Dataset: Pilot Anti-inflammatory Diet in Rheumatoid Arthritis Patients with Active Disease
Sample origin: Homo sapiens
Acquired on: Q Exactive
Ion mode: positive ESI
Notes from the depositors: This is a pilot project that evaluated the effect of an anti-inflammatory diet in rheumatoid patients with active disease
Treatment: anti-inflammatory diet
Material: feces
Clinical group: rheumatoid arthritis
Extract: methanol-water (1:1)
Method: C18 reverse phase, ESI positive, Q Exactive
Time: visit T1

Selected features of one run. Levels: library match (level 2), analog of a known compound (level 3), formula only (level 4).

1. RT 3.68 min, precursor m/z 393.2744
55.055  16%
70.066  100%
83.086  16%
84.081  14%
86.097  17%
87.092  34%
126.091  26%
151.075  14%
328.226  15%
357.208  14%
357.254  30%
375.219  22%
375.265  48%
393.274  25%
Ion formula probably C22H37N2O4+. (p = 0.88)

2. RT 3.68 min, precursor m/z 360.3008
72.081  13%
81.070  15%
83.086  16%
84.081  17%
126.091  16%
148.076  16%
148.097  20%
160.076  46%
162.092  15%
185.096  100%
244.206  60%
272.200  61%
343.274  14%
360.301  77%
Ion formula probably C22H38N3O+. (p = 0.52)

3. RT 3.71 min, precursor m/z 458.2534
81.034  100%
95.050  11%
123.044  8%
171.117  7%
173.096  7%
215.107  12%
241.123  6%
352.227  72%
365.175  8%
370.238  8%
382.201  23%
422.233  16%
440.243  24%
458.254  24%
Composition C26H36NO6+; not identified further. (p = 0.97)

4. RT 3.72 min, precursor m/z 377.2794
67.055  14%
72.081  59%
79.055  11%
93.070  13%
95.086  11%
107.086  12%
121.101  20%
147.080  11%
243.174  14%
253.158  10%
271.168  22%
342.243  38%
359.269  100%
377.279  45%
C22H37N2O3+; most likely C22H36N2O3 as [M+H]+. No structure assigned. (p = 0.94)

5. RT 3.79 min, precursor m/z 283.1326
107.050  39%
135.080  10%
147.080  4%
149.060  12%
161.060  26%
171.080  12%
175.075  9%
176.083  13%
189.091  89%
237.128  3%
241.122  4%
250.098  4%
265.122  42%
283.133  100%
Composition C18H19O3+; not identified further. (p = 1.00)

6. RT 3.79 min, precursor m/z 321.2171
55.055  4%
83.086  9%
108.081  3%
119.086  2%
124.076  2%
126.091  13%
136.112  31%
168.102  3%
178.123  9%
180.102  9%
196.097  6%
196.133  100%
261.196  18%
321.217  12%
Ion formula probably C18H29N2O3+. (p = 0.81)

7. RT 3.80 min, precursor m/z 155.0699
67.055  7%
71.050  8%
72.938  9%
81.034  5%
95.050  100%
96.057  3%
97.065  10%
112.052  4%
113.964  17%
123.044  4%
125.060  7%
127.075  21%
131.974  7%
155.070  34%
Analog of 3,4-Dimethoxy-5-hydroxybenzaldehyde (COc1cc(C=O)cc(O)c1OC); mass difference -27.9949, -CO. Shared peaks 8, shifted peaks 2. That gives C8H10O3 ([M+H]+). The formula is firmer than the structure.

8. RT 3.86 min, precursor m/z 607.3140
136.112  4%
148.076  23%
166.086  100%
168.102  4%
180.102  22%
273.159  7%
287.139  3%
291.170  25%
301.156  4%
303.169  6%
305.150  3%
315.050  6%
Composition C33H43N4O7+; not identified further. Class: Tetrapyrroles and derivatives. (p = 0.97)

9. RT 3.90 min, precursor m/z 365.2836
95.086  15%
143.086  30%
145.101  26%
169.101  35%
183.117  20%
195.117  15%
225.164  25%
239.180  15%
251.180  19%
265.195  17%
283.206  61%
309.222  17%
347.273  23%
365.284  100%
Composition C26H37O+; not identified further. (p = 0.99)

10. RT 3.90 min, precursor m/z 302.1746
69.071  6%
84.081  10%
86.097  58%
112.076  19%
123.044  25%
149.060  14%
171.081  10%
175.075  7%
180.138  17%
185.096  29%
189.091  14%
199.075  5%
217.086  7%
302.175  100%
C18H24NO3+; most likely C18H23NO3 as [M+H]+. No structure assigned. (p = 0.92).
Structure candidates for C18H23NO3 [M+H]+, most likely first: O=C(C=CC=CCCc1ccc(O)c(O)c1)N1CCCCC1 (in silico), p=22%; something else, p=78%

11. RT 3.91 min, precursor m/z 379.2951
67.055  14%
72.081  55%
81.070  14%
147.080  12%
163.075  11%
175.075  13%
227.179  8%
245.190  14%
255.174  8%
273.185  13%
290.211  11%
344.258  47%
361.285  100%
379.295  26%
C22H39N2O3+; most likely C22H38N2O3 as [M+H]+. No structure assigned. (p = 0.88)

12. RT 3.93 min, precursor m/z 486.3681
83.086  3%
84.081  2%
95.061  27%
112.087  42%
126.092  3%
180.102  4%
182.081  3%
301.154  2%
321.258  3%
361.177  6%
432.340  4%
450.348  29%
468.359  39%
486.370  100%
C29H48N3O3+; most likely C29H47N3O3 as [M+H]+. No structure assigned. Class: Steroids and steroid derivatives. (p = 0.95).
Structure candidates for C29H47N3O3 [M+H]+, most likely first: CC(CCC(=O)NCCc1cnc[nH]1)C1CCC2C3CC(O)C4CC(O)CCC4(C)C3CCC12C (in silico), p=10%; something else, p=90%

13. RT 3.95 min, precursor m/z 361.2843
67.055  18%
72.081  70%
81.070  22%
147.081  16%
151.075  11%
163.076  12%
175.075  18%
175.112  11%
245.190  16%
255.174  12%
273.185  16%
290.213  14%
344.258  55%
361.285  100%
Composition C22H37N2O2+; not identified further. (p = 0.99)

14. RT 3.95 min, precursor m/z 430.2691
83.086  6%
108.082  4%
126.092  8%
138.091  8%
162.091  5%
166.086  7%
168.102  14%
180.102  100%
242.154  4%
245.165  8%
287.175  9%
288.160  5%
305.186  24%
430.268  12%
Composition C24H36N3O4+; not identified further. (p = 0.96)

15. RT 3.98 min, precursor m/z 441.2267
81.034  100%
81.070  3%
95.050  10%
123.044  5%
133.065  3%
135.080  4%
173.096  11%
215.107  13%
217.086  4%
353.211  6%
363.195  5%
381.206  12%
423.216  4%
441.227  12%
Composition C26H33O6+; not identified further. (p = 0.97)

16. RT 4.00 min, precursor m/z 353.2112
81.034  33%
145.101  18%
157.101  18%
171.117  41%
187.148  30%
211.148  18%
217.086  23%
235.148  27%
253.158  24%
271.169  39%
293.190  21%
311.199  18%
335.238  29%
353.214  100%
Ion formula probably C23H29O3+. (p = 0.70)

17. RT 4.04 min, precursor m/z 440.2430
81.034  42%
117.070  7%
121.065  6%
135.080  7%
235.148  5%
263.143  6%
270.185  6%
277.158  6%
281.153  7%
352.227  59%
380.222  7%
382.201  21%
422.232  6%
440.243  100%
Composition C26H34NO5+; not identified further. (p = 0.93)

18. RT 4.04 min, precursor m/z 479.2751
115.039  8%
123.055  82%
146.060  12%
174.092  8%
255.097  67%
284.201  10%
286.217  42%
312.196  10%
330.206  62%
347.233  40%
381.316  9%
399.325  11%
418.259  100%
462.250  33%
Composition C25H39N2O7+; not identified further. (p = 0.92)

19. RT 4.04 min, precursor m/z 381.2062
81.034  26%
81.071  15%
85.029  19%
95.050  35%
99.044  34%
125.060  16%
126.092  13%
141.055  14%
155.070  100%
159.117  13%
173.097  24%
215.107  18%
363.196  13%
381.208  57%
Ion formula probably C24H29O4+. (p = 0.52)

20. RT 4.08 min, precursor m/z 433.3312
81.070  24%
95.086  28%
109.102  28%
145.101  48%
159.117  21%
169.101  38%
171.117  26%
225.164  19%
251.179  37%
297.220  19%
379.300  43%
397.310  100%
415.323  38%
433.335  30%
Composition C27H45O4+; not identified further. Class: Steroids and steroid derivatives. (p = 1.00)

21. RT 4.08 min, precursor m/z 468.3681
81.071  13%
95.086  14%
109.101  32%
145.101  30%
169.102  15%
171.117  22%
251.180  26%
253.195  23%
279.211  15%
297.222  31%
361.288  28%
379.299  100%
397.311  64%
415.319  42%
C27H50NO5+; most likely C27H46O5 as [M+NH4]+. No structure assigned. Class: Steroids and steroid derivatives. (p = 0.94)

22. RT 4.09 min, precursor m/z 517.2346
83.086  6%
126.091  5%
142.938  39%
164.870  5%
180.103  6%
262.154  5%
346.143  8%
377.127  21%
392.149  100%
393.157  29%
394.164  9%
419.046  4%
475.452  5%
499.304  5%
Not annotated.

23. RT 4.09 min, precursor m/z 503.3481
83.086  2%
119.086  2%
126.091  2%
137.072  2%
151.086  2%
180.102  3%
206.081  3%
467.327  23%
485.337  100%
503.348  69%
Ion formula probably C29H47N2O5+. Another ion of the same compound would help confirm this. (p = 0.86)

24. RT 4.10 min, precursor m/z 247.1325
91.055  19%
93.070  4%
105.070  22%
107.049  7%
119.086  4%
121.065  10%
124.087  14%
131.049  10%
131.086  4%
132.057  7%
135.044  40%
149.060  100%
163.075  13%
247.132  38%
Composition C15H19O3+; not identified further. (p = 1.00)

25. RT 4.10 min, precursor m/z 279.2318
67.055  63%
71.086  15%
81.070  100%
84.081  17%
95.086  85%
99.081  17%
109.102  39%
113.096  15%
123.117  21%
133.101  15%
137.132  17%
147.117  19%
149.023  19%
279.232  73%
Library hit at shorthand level: FA 18:2;O | C18H32O3 | [M+H-H2O]+. Belongs to fatty acid.

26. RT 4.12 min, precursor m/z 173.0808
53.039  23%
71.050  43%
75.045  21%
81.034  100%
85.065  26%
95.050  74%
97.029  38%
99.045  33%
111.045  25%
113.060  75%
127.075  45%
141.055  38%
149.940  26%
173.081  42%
Composition C8H13O4+; not identified further. (p = 1.00)

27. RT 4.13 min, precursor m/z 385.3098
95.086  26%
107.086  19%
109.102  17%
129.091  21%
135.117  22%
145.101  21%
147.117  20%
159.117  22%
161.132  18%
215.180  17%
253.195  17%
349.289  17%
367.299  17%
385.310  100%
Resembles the [M+H-H2O]+ spectrum of 24-oxocholesterol (LMST01010133) (CC(C)C(=O)CCC(C)C1CCC2C3CC=C4CC(O)CCC4(C)C3CCC12C, m/z 383.3308); the precursor differs by +O -CH2. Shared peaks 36, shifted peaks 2. Ion formula C26H41O2+. The formula is firmer than the structure.

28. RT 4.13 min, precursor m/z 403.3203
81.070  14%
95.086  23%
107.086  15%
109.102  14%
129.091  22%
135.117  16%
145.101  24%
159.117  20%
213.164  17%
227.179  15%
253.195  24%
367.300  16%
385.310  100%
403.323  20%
Composition C26H43O3+; not identified further. Class: Steroids and steroid derivatives. (p = 1.00)

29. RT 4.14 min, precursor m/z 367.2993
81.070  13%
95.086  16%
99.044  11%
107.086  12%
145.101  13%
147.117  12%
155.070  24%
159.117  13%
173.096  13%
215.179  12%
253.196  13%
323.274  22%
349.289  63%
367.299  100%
Composition C26H39O+; not identified further. Class: Steroids and steroid derivatives. (p = 0.97) May be an in-source fragment of 27.

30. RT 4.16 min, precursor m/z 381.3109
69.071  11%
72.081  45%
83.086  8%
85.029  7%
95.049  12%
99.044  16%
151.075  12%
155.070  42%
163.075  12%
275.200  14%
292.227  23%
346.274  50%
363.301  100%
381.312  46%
C22H41N2O3+; most likely C22H40N2O3 as [M+H]+. No structure assigned. (p = 0.79)

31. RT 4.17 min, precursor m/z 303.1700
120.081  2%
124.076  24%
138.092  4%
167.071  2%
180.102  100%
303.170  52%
Ion formula probably C17H23N2O3+. (p = 0.53)

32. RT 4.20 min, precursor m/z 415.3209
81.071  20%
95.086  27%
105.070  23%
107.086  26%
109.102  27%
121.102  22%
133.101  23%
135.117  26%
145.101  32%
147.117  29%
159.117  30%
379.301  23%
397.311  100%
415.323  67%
Composition C27H43O3+; not identified further. Class: Steroids and steroid derivatives. (p = 1.00)

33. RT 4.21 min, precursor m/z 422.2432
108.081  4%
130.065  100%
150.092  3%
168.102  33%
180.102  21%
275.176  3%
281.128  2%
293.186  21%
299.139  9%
Composition C25H32N3O3+; not identified further. (p = 0.94)
